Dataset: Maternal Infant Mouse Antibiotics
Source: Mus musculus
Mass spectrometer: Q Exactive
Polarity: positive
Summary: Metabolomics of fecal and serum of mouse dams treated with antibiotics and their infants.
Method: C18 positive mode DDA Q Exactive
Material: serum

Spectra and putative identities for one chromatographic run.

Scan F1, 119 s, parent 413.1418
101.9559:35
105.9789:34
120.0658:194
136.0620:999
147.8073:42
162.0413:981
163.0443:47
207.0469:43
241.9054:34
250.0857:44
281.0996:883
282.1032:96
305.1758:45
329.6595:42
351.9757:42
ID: Tentative: N6-Threonylcarbamoyladenosine (C15H20N6O8, [M+H]+), O=C(Nc1ncnc2c1ncn2C1OC(CO)C(O)C1O)NC(C(=O)O)C(C)O, or a close isomer.
Peaks: 281.0996: C10H13N6O4+; 162.0413: C6H4N5O+; 136.0620: C5H6N5+; 120.0658: C4H10NO3+

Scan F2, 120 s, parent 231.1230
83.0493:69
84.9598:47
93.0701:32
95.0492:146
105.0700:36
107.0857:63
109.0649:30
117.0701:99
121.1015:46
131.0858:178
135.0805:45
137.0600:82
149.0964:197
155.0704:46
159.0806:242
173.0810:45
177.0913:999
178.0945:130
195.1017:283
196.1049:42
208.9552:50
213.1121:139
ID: C11H19O5+; most likely C11H18O5 as [M+H]+. No structure assigned. Confidence 0.93.
Peaks: 213.1121: C11H17O4+ (H2O lost); 195.1017: C11H15O3+ (2 H2O lost); 177.0913: C11H13O2+ (3 H2O lost); 173.0810: C8H13O4+ (C3H6O lost); 159.0806: C11H11O+ (H8O4 lost); 155.0704: C8H11O3+ (C3H8O2 lost); 149.0964: C10H13O+ (CH6O4 lost); 137.0600: C8H9O2+ (C3H10O3 lost); 135.0805: C9H11O+ (C2H8O4 lost); 131.0858: C10H11+; 121.1015: C9H13+; 117.0701: C9H9+; 107.0857: C8H11+; 95.0492: C6H7O+; 83.0493: C5H7O+

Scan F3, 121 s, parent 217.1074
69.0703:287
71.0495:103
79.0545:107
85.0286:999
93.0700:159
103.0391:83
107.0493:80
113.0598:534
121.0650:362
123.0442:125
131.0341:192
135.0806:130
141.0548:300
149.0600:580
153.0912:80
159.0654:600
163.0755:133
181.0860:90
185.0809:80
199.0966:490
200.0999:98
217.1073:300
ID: Tentative composition C10H17O5+. Confidence 0.78.
Peaks: 217.1073: precursor; 199.0966: C10H15O4+ (H2O lost); 185.0809: C9H13O4+ (CH4O lost); 181.0860: C10H13O3+ (2 H2O lost); 163.0755: C10H11O2+ (3 H2O lost); 159.0654: C7H11O4+ (C3H6O lost); 153.0912: C9H13O2+ (CH2O2 + H2O lost); 149.0600: C9H9O2+ (CH8O3 lost); 141.0548: C7H9O3+ (C3H8O2 lost); 135.0806: C9H11O+ (CH6O4 lost); 131.0341: C5H7O4+ (C5H10O lost); 123.0442: C7H7O2+ (C3H10O3 lost); 121.0650: C8H9O+ (C2H8O4 lost); 113.0598: C6H9O2+; 107.0493: C7H7O+; 103.0391: C4H7O3+; 93.0700: C7H9+; 85.0286: C4H5O2+; 79.0545: C6H7+; 71.0495: C4H7O+; 69.0703: C5H9+

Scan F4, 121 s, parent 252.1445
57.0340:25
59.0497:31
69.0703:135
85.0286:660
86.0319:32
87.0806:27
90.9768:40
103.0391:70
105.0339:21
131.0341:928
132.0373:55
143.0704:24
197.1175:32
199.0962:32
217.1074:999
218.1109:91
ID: C10H22NO6+; most likely C10H18O6 as [M+NH4]+. No structure assigned. Confidence 0.99.
Peaks: 217.1074: C10H17O5+ (H2O + NH3 lost); 131.0341: C5H7O4+; 103.0391: C4H7O3+; 85.0286: C4H5O2+; 69.0703: C5H9+

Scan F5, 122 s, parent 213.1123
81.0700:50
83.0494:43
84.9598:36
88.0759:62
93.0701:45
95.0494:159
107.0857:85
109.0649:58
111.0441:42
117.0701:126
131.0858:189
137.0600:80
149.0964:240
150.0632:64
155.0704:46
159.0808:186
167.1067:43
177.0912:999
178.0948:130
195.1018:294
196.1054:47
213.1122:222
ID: Ion formula C11H17O4+; adduct and structure open. Confidence 1.00.
Peaks: 213.1122: precursor; 195.1018: C11H15O3+ (H2O lost); 177.0912: C11H13O2+ (2 H2O lost); 167.1067: C10H15O2+ (CH2O2 lost); 159.0808: C11H11O+ (3 H2O lost); 155.0704: C8H11O3+ (C3H6O lost); 149.0964: C10H13O+ (CH2O2 + H2O lost); 137.0600: C8H9O2+ (C3H8O2 lost); 131.0858: C10H11+ (CH6O4 lost); 117.0701: C9H9+ (C2H8O4 lost); 111.0441: C6H7O2+; 109.0649: C7H9O+; 107.0857: C8H11+; 95.0494: C6H7O+; 93.0701: C7H9+; 83.0494: C5H7O+; 81.0700: C6H9+

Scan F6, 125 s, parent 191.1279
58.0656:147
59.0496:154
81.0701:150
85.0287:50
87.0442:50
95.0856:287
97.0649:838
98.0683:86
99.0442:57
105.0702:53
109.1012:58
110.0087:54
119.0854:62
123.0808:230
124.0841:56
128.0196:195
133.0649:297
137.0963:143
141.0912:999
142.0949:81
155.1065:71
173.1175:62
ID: C9H19O4+; most likely C9H18O4 as [M+H]+. No structure assigned. Confidence 0.87.
Peaks: 173.1175: C9H17O3+ (H2O lost); 155.1065: C9H15O2+ (2 H2O lost); 141.0912: C8H13O2+ (CH6O2 lost); 137.0963: C9H13O+ (3 H2O lost); 123.0808: C8H11O+ (CH8O3 lost); 119.0854: C9H11+ (H8O4 lost); 109.1012: C8H13+ (CH6O4 lost); 105.0702: C8H9+ (CH10O4 lost); 99.0442: C5H7O2+ (C4H12O2 lost); 97.0649: C6H9O+ (C3H10O3 lost); 95.0856: C7H11+ (C2H8O4 lost); 87.0442: C4H7O2+; 85.0287: C4H5O2+; 81.0701: C6H9+; 59.0496: C3H7O+

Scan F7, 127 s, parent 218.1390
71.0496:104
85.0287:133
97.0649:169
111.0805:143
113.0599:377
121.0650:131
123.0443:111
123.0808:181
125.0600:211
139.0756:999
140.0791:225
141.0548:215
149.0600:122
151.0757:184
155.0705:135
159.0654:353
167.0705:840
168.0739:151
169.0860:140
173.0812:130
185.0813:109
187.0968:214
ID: C10H20NO4+; most likely C10H16O4 as [M+NH4]+. No structure assigned. Confidence 0.99.
Peaks: 187.0968: C9H15O4+ (CH5N lost); 173.0812: C8H13O4+ (C2H7N lost); 169.0860: C9H13O3+ (CH7NO lost); 159.0654: C7H11O4+ (C3H9N lost); 155.0705: C8H11O3+ (C2H9NO lost); 151.0757: C9H11O2+ (CH9NO2 lost); 141.0548: C7H9O3+ (C3H11NO lost); 139.0756: C8H11O2+ (C2H9NO2 lost); 125.0600: C7H9O2+ (C3H11NO2 lost); 123.0808: C8H11O+ (C2H9NO3 lost); 123.0443: C7H7O2+ (C3H13NO2 lost); 121.0650: C8H9O+ (C2H11NO3 lost); 113.0599: C6H9O2+; 111.0805: C7H11O+; 97.0649: C6H9O+; 85.0287: C4H5O2+; 71.0496: C4H7O+

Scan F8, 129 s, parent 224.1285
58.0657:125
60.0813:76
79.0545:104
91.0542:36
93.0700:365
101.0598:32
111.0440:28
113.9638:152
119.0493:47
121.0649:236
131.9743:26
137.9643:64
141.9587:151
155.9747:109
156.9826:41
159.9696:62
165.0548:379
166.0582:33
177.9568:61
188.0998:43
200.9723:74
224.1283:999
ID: Ion formula C12H18NO3+; adduct and structure open. Confidence 1.00.
Peaks: 224.1283: precursor; 165.0548: C9H9O3+ (C3H9N lost); 121.0649: C8H9O+; 119.0493: C8H7O+; 111.0440: C6H7O2+; 101.0598: C5H9O2+; 93.0700: C7H9+; 91.0542: C7H7+; 79.0545: C6H7+; 60.0813: C3H10N+; 58.0657: C3H8N+

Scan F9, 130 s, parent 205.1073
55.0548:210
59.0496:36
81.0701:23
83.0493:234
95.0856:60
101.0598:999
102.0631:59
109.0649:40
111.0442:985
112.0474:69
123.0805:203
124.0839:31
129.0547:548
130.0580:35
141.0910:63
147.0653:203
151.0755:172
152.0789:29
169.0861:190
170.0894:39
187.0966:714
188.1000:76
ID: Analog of adipic acid (O=C(O)CCCCC(=O)O); mass difference +58.0419, +C3H6O. That gives C9H16O5 ([M+H]+). Treat the relationship as a lead only.
Peaks: 187.0966: C9H15O4+ (H2O lost); 169.0861: C9H13O3+ (2 H2O lost); 147.0653: C6H11O4+ (C3H6O lost); 141.0910: C8H13O2+ (CH2O2 + H2O lost); 129.0547: C6H9O3+ (C3H8O2 lost); 111.0442: C6H7O2+ (C3H10O3 lost); 101.0598: C5H9O2+; 83.0493: C5H7O+; 59.0496: C3H7O+; 55.0548: C4H7+

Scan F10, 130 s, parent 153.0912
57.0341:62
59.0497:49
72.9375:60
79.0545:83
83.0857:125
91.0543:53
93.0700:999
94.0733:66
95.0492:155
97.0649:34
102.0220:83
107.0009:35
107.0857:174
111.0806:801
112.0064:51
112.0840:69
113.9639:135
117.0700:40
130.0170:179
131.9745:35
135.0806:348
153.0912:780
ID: Ion formula C9H13O2+; adduct and structure open. Confidence 0.99.
Peaks: 153.0912: precursor; 135.0806: C9H11O+ (H2O lost); 111.0806: C7H11O+ (C2H2O lost); 107.0857: C8H11+ (CH2O2 lost); 95.0492: C6H7O+ (C3H6O lost); 93.0700: C7H9+ (C2H4O2 lost); 91.0543: C7H7+ (C2H6O2 lost); 83.0857: C6H11+ (C3H2O2 lost); 79.0545: C6H7+ (C3H6O2 lost); 59.0497: C3H7O+ (C6H6O lost); 57.0341: C3H5O+ (C6H8O lost)

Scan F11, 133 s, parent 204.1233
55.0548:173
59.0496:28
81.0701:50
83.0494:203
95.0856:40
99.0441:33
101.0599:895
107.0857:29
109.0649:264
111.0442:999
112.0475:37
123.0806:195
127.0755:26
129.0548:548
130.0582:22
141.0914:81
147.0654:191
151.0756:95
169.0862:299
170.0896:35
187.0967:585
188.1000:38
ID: Ion formula C9H18NO4+; adduct and structure open. Confidence 1.00.
Peaks: 187.0967: C9H15O4+ (NH3 lost); 169.0862: C9H13O3+ (H2O + NH3 lost); 151.0756: C9H11O2+ (2 H2O + NH3 lost); 147.0654: C6H11O4+ (C3H7N lost); 141.0914: C8H13O2+ (CH5NO2 lost); 129.0548: C6H9O3+ (C3H9NO lost); 123.0806: C8H11O+ (CH7NO3 lost); 111.0442: C6H7O2+ (C3H11NO2 lost); 109.0649: C7H9O+ (C2H9NO3 lost); 101.0599: C5H9O2+; 95.0856: C7H11+; 83.0494: C5H7O+; 81.0701: C6H9+; 55.0548: C4H7+

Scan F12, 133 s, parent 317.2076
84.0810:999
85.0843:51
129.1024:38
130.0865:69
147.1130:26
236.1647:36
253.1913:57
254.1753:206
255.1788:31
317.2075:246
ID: C15H29N2O5+; most likely C15H28N2O5 as [M+H]+. No structure assigned. Confidence 0.99.
Peaks: 317.2075: precursor; 254.1753: C14H24NO3+ (CH5NO2 lost); 253.1913: C14H25N2O2+ (CH2O2 + H2O lost); 130.0865: C6H12NO2+; 84.0810: C5H10N+
Ranked candidates for C15H28N2O5 [M+H]+: 9-[[(5S)-5-amino-5-carboxypentyl]amino]-9-oxononanoic acid, NC(CCCCNC(=O)CCCCCCCC(=O)O)C(=O)O 0.34; 9-[[(1S)-5-amino-1-carboxypentyl]amino]-9-oxononanoic acid, NCCCCC(NC(=O)CCCCCCCC(=O)O)C(=O)O (in silico) 0.13; other 0.53

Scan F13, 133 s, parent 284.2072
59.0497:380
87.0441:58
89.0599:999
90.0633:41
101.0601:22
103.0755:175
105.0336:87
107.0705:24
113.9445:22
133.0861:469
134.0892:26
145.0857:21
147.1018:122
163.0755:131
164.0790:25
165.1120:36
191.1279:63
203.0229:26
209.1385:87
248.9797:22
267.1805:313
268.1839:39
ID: C12H30NO6+; most likely C12H26O6 as [M+NH4]+. No structure assigned. Confidence 0.99.
Peaks: 267.1805: C12H27O6+ (NH3 lost); 209.1385: C9H21O5+ (C3H9NO lost); 191.1279: C9H19O4+ (C3H11NO2 lost); 147.1018: C7H15O3+; 133.0861: C6H13O3+; 105.0336: C7H5O+; 103.0755: C5H11O2+; 89.0599: C4H9O2+; 87.0441: C4H7O2+; 59.0497: C3H7O+
Ranked candidates for C12H26O6 [M+NH4]+: CC(CO)OCC(C)OCCOCCOCCO (in silico) 0.05; CC(O)COC(C)COCCOCCOCCO (in silico) 0.05; COCCOCCOCCOCCOC(C)CO 0.03; other 0.87

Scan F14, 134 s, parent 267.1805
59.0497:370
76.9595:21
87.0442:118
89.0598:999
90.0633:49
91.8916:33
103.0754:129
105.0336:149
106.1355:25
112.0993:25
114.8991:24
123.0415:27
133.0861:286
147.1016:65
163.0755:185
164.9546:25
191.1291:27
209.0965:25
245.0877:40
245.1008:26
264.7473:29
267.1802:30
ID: C12H27O6+; most likely C12H26O6 as [M+H]+. No structure assigned. Confidence 0.98.
Peaks: 267.1802: precursor; 147.1016: C7H15O3+; 133.0861: C6H13O3+; 105.0336: C7H5O+; 103.0754: C5H11O2+; 89.0598: C4H9O2+; 87.0442: C4H7O2+; 59.0497: C3H7O+
Ranked candidates for C12H26O6 [M+H]+: 2,5,8,11,14,17-Hexaoxaoctadecane, COCCOCCOCCOCCOCCOC 0.09; OCCCOCCCOCCOCCOCCO (in silico) 0.03; other 0.88

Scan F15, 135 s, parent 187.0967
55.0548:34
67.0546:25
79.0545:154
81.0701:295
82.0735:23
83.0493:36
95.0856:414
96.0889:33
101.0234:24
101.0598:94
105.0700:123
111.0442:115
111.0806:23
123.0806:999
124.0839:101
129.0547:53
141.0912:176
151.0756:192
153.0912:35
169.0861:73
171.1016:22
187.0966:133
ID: Ion formula C9H15O4+; adduct and structure open. Confidence 1.00.
Peaks: 187.0966: precursor; 169.0861: C9H13O3+ (H2O lost); 151.0756: C9H11O2+ (2 H2O lost); 141.0912: C8H13O2+ (CH2O2 lost); 129.0547: C6H9O3+ (C3H6O lost); 123.0806: C8H11O+ (CH2O2 + H2O lost); 111.0442: C6H7O2+ (C3H8O2 lost); 105.0700: C8H9+ (CH6O4 lost); 101.0598: C5H9O2+ (C4H6O2 lost); 95.0856: C7H11+ (C2H4O4 lost); 81.0701: C6H9+; 79.0545: C6H7+

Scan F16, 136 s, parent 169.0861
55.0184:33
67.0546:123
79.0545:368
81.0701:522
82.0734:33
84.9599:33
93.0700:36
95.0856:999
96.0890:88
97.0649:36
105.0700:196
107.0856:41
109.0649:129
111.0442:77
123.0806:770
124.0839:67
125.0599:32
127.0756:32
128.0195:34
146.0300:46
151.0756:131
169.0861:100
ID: Ion formula C9H13O3+; adduct and structure open. Confidence 1.00.
Peaks: 169.0861: precursor; 151.0756: C9H11O2+ (H2O lost); 123.0806: C8H11O+ (CH2O2 lost); 111.0442: C6H7O2+ (C3H6O lost); 109.0649: C7H9O+ (C2H4O2 lost); 107.0856: C8H11+ (CH2O3 lost); 105.0700: C8H9+ (CH2O2 + H2O lost); 95.0856: C7H11+ (C2H2O3 lost); 81.0701: C6H9+ (C3H4O3 lost); 79.0545: C6H7+ (C3H6O3 lost); 67.0546: C5H7+

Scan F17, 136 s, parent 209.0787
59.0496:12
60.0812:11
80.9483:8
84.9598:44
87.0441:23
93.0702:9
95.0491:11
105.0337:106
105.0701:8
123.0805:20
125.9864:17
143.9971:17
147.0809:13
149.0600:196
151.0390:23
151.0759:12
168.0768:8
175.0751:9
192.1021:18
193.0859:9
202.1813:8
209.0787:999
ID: Ion formula C9H14NaO4+; adduct and structure open. This ion alone may not settle the call. Confidence 0.97.
Peaks: 209.0787: precursor; 151.0759: C9H11O2+ (H3NaO2 lost); 149.0600: C9H9O2+ (H5NaO2 lost); 123.0805: C8H11O+ (CH3NaO3 lost); 105.0337: C7H5O+; 95.0491: C6H7O+; 93.0702: C7H9+; 87.0441: C4H7O2+; 59.0496: C3H7O+

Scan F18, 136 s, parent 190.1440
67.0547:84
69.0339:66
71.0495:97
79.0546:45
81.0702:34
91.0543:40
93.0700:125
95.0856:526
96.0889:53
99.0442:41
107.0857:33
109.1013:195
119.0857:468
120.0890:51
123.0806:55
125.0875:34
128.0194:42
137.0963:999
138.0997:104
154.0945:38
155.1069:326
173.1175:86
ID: Ion formula C9H20NO3+; adduct and structure open. Confidence 1.00.
Peaks: 173.1175: C9H17O3+ (NH3 lost); 155.1069: C9H15O2+ (H2O + NH3 lost); 137.0963: C9H13O+ (2 H2O + NH3 lost); 123.0806: C8H11O+ (CH9NO2 lost); 119.0857: C9H11+ (H9NO3 lost); 109.1013: C8H13+ (CH7NO3 lost); 99.0442: C5H7O2+ (C4H13NO lost); 95.0856: C7H11+ (C2H9NO3 lost); 93.0700: C7H9+ (C2H11NO3 lost); 79.0546: C6H7+; 71.0495: C4H7O+; 69.0339: C4H5O+; 67.0547: C5H7+

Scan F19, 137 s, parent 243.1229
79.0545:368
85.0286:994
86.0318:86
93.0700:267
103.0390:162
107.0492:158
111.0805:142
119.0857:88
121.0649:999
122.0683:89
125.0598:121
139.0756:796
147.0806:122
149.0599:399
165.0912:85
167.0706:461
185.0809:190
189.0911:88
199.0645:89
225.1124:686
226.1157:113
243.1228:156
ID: Ion formula C12H19O5+; adduct and structure open. Confidence 0.99.
Peaks: 243.1228: precursor; 225.1124: C12H17O4+ (H2O lost); 189.0911: C12H13O2+ (3 H2O lost); 185.0809: C9H13O4+ (C3H6O lost); 167.0706: C9H11O3+ (C3H8O2 lost); 165.0912: C10H13O2+ (C2H6O3 lost); 149.0599: C9H9O2+ (C3H10O3 lost); 147.0806: C10H11O+ (C2H8O4 lost); 139.0756: C8H11O2+; 125.0598: C7H9O2+; 121.0649: C8H9O+; 119.0857: C9H11+; 111.0805: C7H11O+; 107.0492: C7H7O+; 103.0390: C4H7O3+; 93.0700: C7H9+; 85.0286: C4H5O2+; 79.0545: C6H7+

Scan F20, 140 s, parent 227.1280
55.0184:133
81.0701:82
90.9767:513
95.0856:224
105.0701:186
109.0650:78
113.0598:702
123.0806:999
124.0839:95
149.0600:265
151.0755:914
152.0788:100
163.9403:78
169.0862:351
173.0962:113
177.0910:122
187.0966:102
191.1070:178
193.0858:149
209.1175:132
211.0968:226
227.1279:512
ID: Ion formula C12H19O4+; adduct and structure open. Confidence 1.00.
Peaks: 227.1279: precursor; 211.0968: C11H15O4+ (CH4 lost); 209.1175: C12H17O3+ (H2O lost); 193.0858: C11H13O3+ (CH6O lost); 191.1070: C12H15O2+ (2 H2O lost); 187.0966: C9H15O4+ (C3H4 lost); 177.0910: C11H13O2+ (CH6O2 lost); 173.0962: C12H13O+ (3 H2O lost); 169.0862: C9H13O3+ (C3H6O lost); 151.0755: C9H11O2+ (C3H8O2 lost); 149.0600: C9H9O2+ (C3H10O2 lost); 123.0806: C8H11O+; 113.0598: C6H9O2+; 109.0650: C7H9O+; 105.0701: C8H9+; 95.0856: C7H11+; 81.0701: C6H9+; 55.0184: C3H3O+

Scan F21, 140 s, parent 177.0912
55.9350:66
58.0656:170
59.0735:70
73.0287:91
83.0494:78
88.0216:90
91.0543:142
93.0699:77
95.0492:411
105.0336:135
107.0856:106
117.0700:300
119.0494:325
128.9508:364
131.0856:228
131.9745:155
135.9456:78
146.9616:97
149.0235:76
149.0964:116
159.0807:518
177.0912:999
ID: Ion formula C11H13O2+; adduct and structure open. Confidence 1.00.
Peaks: 177.0912: precursor; 159.0807: C11H11O+ (H2O lost); 149.0964: C10H13O+ (CO lost); 131.0856: C10H11+ (CH2O2 lost); 119.0494: C8H7O+ (C3H6O lost); 117.0700: C9H9+ (C2H4O2 lost); 107.0856: C8H11+ (C3H2O2 lost); 105.0336: C7H5O+ (C4H8O lost); 95.0492: C6H7O+ (C5H6O lost); 93.0699: C7H9+ (C4H4O2 lost); 91.0543: C7H7+ (C4H6O2 lost); 83.0494: C5H7O+ (C6H6O lost); 73.0287: C3H5O2+

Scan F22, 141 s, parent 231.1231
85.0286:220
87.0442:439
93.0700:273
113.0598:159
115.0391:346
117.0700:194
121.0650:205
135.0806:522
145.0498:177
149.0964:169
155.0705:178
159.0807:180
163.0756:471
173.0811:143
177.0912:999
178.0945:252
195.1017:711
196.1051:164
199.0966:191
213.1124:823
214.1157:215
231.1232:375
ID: Tentative composition C11H19O5+. Confidence 0.78.
Peaks: 231.1232: precursor; 213.1124: C11H17O4+ (H2O lost); 199.0966: C10H15O4+ (CH4O lost); 195.1017: C11H15O3+ (2 H2O lost); 177.0912: C11H13O2+ (3 H2O lost); 173.0811: C8H13O4+ (C3H6O lost); 163.0756: C10H11O2+ (CH8O3 lost); 159.0807: C11H11O+ (H8O4 lost); 155.0705: C8H11O3+ (C3H8O2 lost); 149.0964: C10H13O+ (CH6O4 lost); 145.0498: C6H9O4+ (C5H10O lost); 135.0806: C9H11O+ (C2H8O4 lost); 121.0650: C8H9O+; 117.0700: C9H9+; 115.0391: C5H7O3+; 113.0598: C6H9O2+; 93.0700: C7H9+; 87.0442: C4H7O2+; 85.0286: C4H5O2+

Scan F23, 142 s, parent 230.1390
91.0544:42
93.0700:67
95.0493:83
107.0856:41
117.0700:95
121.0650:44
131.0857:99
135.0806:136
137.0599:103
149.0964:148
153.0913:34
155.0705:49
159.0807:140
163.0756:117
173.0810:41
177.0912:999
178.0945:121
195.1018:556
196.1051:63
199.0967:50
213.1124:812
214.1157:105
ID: C11H20NO4+; most likely C11H16O4 as [M+NH4]+. No structure assigned. Confidence 0.96.
Peaks: 213.1124: C11H17O4+ (NH3 lost); 199.0967: C10H15O4+ (CH5N lost); 195.1018: C11H15O3+ (H2O + NH3 lost); 177.0912: C11H13O2+ (2 H2O + NH3 lost); 173.0810: C8H13O4+ (C3H7N lost); 163.0756: C10H11O2+ (CH9NO2 lost); 159.0807: C11H11O+ (H9NO3 lost); 155.0705: C8H11O3+ (C3H9NO lost); 149.0964: C10H13O+ (CH7NO3 lost); 137.0599: C8H9O2+ (C3H11NO2 lost); 135.0806: C9H11O+ (C2H9NO3 lost); 131.0857: C10H11+ (CH9NO4 lost); 121.0650: C8H9O+; 117.0700: C9H9+; 107.0856: C8H11+; 95.0493: C6H7O+; 93.0700: C7H9+; 91.0544: C7H7+
Ranked candidates for C11H16O4 [M+NH4]+: 3-(2-methyl-5-oxooxolan-2-yl)hexane-2,5-dione, CC(=O)CC(C(C)=O)C1(C)CCC(=O)O1 0.08; CC(=O)CCCC(=O)C1(C)CCC(=O)O1 (in silico) 0.07; other 0.85

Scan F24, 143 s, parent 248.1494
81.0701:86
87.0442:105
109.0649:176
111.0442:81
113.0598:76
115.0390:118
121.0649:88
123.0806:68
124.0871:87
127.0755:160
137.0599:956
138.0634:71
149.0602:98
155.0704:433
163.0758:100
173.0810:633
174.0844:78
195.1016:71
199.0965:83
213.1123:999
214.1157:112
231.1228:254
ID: C11H22NO5+; most likely C11H18O5 as [M+NH4]+. No structure assigned. Confidence 0.99.
Peaks: 231.1228: C11H19O5+ (NH3 lost); 213.1123: C11H17O4+ (H2O + NH3 lost); 199.0965: C10H15O4+ (CH7NO lost); 195.1016: C11H15O3+ (2 H2O + NH3 lost); 173.0810: C8H13O4+ (C3H9NO lost); 163.0758: C10H11O2+ (CH11NO3 lost); 155.0704: C8H11O3+ (C3H11NO2 lost); 149.0602: C9H9O2+ (C2H13NO3 lost); 137.0599: C8H9O2+; 127.0755: C7H11O2+; 123.0806: C8H11O+; 121.0649: C8H9O+; 115.0390: C5H7O3+; 113.0598: C6H9O2+; 111.0442: C6H7O2+; 109.0649: C7H9O+; 87.0442: C4H7O2+; 81.0701: C6H9+

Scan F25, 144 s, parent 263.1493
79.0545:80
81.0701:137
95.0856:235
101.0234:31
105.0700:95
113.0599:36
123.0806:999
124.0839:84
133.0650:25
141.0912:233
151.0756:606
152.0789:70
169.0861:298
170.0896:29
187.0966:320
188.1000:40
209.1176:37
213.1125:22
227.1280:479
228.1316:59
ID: C12H23O6+; most likely C12H22O6 as [M+H]+. No structure assigned. Confidence 0.98.
Peaks: 227.1280: C12H19O4+ (2 H2O lost); 187.0966: C9H15O4+ (C3H8O2 lost); 169.0861: C9H13O3+ (C3H10O3 lost); 151.0756: C9H11O2+; 141.0912: C8H13O2+; 123.0806: C8H11O+; 105.0700: C8H9+; 95.0856: C7H11+; 81.0701: C6H9+; 79.0545: C6H7+
